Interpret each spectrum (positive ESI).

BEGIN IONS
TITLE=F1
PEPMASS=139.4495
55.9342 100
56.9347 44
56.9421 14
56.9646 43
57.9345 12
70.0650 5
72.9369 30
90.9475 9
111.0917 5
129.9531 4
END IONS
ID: Not annotated. Eluted at 531 s.

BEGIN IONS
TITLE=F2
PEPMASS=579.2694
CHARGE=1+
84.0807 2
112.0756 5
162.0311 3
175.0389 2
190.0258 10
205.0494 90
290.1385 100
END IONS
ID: Fragment formulas: 290.1385 C16H20NO4+, 205.0494 C11H9O4+, 112.0756 C6H10NO+. Ion formula C32H39N2O8+; adduct and structure open. (p = 0.99). Eluted at 531 s.

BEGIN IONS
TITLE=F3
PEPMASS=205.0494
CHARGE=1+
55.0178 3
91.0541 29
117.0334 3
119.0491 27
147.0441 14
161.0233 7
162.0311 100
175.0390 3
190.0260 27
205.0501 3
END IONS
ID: Ion formula C11H9O4+; adduct and structure open. (p = 1.00). Eluted at 532 s.

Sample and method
Sample origin: Piper
Instrument: Orbitrap ID-X
Preparation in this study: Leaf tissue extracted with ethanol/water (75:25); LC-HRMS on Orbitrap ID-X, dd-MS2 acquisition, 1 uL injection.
Extract: ethanol/water 75:25
Method: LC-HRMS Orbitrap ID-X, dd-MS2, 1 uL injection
Material: leaf
Study: Piper Plants LC-HRMS Screening
Repository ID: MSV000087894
